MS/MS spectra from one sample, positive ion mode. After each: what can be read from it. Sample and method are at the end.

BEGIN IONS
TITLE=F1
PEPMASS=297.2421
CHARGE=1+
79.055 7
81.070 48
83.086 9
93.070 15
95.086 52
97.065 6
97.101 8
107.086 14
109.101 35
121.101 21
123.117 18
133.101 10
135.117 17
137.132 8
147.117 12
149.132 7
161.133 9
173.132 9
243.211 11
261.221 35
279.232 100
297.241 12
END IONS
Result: Composition C18H33O3+; not identified further. Retention time: 3.7 min.
Assigned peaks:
m/z 79.055 C6H7+
m/z 81.070 C6H9+
m/z 83.086 C6H11+
m/z 93.070 C7H9+
m/z 95.086 C7H11+
m/z 97.065 C6H9O+
m/z 97.101 C7H13+
m/z 107.086 C8H11+
m/z 109.101 C8H13+
m/z 121.101 C9H13+
m/z 123.117 C9H15+
m/z 133.101 C10H13+
m/z 135.117 C10H15+
m/z 137.132 C10H17+
m/z 147.117 C11H15+
m/z 149.132 C11H17+
m/z 161.133 C12H17+
m/z 243.211 C18H27+ loss of 3 H2O
m/z 261.221 C18H29O+ loss of 2 H2O
m/z 279.232 C18H31O2+ loss of H2O
m/z 297.241 C18H33O3+ precursor

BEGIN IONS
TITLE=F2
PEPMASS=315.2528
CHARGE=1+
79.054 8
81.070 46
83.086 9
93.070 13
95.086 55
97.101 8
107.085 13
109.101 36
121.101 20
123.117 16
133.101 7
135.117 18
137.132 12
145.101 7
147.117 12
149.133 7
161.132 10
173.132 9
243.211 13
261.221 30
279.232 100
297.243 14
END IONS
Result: Likely formula C18H34O4 ([M+H]+, ion C18H35O4+). Retention time: 3.7 min.
Possible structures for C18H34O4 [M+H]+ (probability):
18-hydroxy-(9,10)-epoxy-octadecanoate, O=C(O)CCCCCCCC1OC1CCCCCCCCO: 0.10
something else: 0.90
Assigned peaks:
m/z 79.054 C6H7+
m/z 81.070 C6H9+
m/z 83.086 C6H11+
m/z 93.070 C7H9+
m/z 95.086 C7H11+
m/z 97.101 C7H13+
m/z 107.085 C8H11+
m/z 109.101 C8H13+
m/z 121.101 C9H13+
m/z 123.117 C9H15+
m/z 133.101 C10H13+
m/z 135.117 C10H15+
m/z 137.132 C10H17+
m/z 145.101 C11H13+
m/z 147.117 C11H15+
m/z 149.133 C11H17+
m/z 161.132 C12H17+
m/z 173.132 C13H17+
m/z 243.211 C18H27+ loss of H8O4
m/z 261.221 C18H29O+ loss of 3 H2O
m/z 279.232 C18H31O2+ loss of 2 H2O
m/z 297.243 C18H33O3+ loss of H2O

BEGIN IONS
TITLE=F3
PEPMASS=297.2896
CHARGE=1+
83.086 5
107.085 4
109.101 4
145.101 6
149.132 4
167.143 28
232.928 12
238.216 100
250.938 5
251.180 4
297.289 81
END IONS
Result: Composition C18H37N2O+; not identified further. Retention time: 3.9 min.
Assigned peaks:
m/z 83.086 C6H11+
m/z 107.085 C8H11+
m/z 109.101 C8H13+
m/z 145.101 C11H13+
m/z 149.132 C11H17+
m/z 167.143 C11H19O+
m/z 238.216 C15H28NO+ loss of C3H9N
m/z 297.289 C18H37N2O+ precursor

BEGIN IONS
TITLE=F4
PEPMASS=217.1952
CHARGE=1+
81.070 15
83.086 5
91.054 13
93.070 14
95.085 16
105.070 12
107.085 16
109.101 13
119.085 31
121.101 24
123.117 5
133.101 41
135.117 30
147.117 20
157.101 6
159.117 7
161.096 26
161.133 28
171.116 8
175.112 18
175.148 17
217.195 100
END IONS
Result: Composition C16H25+; not identified further. Retention time: 3.9 min.
Assigned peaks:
m/z 81.070 C6H9+
m/z 83.086 C6H11+
m/z 91.054 C7H7+
m/z 93.070 C7H9+
m/z 95.085 C7H11+
m/z 105.070 C8H9+
m/z 107.085 C8H11+
m/z 109.101 C8H13+
m/z 119.085 C9H11+ loss of C7H14
m/z 121.101 C9H13+ loss of C7H12
m/z 123.117 C9H15+ loss of C7H10
m/z 133.101 C10H13+ loss of C6H12
m/z 135.117 C10H15+ loss of C6H10
m/z 147.117 C11H15+ loss of C5H10
m/z 159.117 C12H15+ loss of C4H10
m/z 161.133 C12H17+ loss of C4H8
m/z 175.148 C13H19+ loss of C3H6
m/z 217.195 C16H25+ precursor

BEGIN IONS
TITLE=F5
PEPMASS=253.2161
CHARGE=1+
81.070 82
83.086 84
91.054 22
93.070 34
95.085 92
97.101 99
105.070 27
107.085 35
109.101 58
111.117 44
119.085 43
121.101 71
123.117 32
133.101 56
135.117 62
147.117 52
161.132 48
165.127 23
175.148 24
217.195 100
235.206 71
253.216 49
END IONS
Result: Composition C16H29O2+; not identified further. Class: Fatty Acyls. Retention time: 3.9 min.
Assigned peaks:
m/z 81.070 C6H9+
m/z 83.086 C6H11+
m/z 91.054 C7H7+
m/z 93.070 C7H9+
m/z 95.085 C7H11+
m/z 97.101 C7H13+
m/z 105.070 C8H9+
m/z 107.085 C8H11+
m/z 109.101 C8H13+
m/z 111.117 C8H15+
m/z 119.085 C9H11+
m/z 121.101 C9H13+
m/z 123.117 C9H15+
m/z 133.101 C10H13+
m/z 135.117 C10H15+
m/z 165.127 C11H17O+ loss of C5H12O
m/z 175.148 C13H19+ loss of C3H10O2
m/z 217.195 C16H25+ loss of 2 H2O
m/z 235.206 C16H27O+ loss of H2O
m/z 253.216 C16H29O2+ precursor

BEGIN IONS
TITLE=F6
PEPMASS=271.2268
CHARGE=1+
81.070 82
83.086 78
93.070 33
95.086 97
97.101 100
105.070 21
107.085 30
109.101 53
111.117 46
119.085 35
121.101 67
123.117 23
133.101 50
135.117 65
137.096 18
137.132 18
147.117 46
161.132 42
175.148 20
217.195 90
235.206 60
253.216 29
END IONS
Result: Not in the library, but it fragments like 12-Hydroxy lauric acid (O=C(O)CCCCCCCCCCCO) offset by +54.0470 = +C4H6. So [M+H]+ of C16H30O3. The scaffold is a hypothesis. Retention time: 3.9 min.
Assigned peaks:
m/z 81.070 C6H9+
m/z 83.086 C6H11+
m/z 93.070 C7H9+
m/z 95.086 C7H11+
m/z 97.101 C7H13+
m/z 107.085 C8H11+
m/z 109.101 C8H13+
m/z 111.117 C8H15+
m/z 121.101 C9H13+
m/z 123.117 C9H15+
m/z 133.101 C10H13+
m/z 135.117 C10H15+
m/z 137.096 C9H13O+
m/z 137.132 C10H17+
m/z 147.117 C11H15+
m/z 175.148 C13H19+ loss of C3H12O3
m/z 217.195 C16H25+ loss of 3 H2O
m/z 235.206 C16H27O+ loss of 2 H2O
m/z 253.216 C16H29O2+ loss of H2O

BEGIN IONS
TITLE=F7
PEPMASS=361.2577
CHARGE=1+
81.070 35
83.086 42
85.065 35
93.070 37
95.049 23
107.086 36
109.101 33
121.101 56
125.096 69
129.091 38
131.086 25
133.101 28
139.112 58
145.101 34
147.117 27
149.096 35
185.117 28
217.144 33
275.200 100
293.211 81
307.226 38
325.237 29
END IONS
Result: Likely formula C19H36O6 ([M+H]+, ion C19H37O6+). Class: Fatty Acyls. Retention time: 3.8 min.
Assigned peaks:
m/z 81.070 C6H9+
m/z 83.086 C6H11+
m/z 85.065 C5H9O+
m/z 93.070 C7H9+
m/z 95.049 C6H7O+
m/z 107.086 C8H11+
m/z 109.101 C8H13+
m/z 121.101 C9H13+
m/z 125.096 C8H13O+
m/z 129.091 C7H13O2+
m/z 131.086 C10H11+
m/z 133.101 C10H13+
m/z 139.112 C9H15O+
m/z 145.101 C11H13+
m/z 147.117 C11H15+
m/z 149.096 C10H13O+
m/z 185.117 C10H17O3+
m/z 217.144 C11H21O4+
m/z 275.200 C18H27O2+ loss of CH10O4
m/z 293.211 C18H29O3+ loss of CH8O3
m/z 307.226 C19H31O3+ loss of 3 H2O
m/z 325.237 C19H33O4+ loss of 2 H2O

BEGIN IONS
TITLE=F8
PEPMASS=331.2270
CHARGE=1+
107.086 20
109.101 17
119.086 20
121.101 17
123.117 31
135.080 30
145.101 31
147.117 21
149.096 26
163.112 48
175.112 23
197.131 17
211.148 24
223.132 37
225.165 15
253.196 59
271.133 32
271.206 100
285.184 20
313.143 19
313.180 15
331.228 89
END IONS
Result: Composition C21H31O3+; not identified further. Retention time: 3.7 min.
Assigned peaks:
m/z 107.086 C8H11+
m/z 109.101 C8H13+
m/z 119.086 C9H11+
m/z 121.101 C9H13+
m/z 123.117 C9H15+
m/z 135.080 C9H11O+
m/z 145.101 C11H13+
m/z 147.117 C11H15+
m/z 149.096 C10H13O+
m/z 163.112 C11H15O+
m/z 175.112 C12H15O+
m/z 197.131 C15H17+
m/z 211.148 C16H19+
m/z 223.132 C13H19O3+
m/z 225.165 C17H21+
m/z 253.196 C19H25+ loss of C2H6O3
m/z 271.206 C19H27O+ loss of C2H4O2
m/z 285.184 C19H25O2+ loss of C2H6O
m/z 331.228 C21H31O3+ precursor

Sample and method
Organisms in the study include: Pseudomonas, Bacillus, Melon
Mass spectrometer: Q Exactive
Treatment: uninoculated control
Material: soil
Study: bacterized plants
Tags: Bacterized plants
Repository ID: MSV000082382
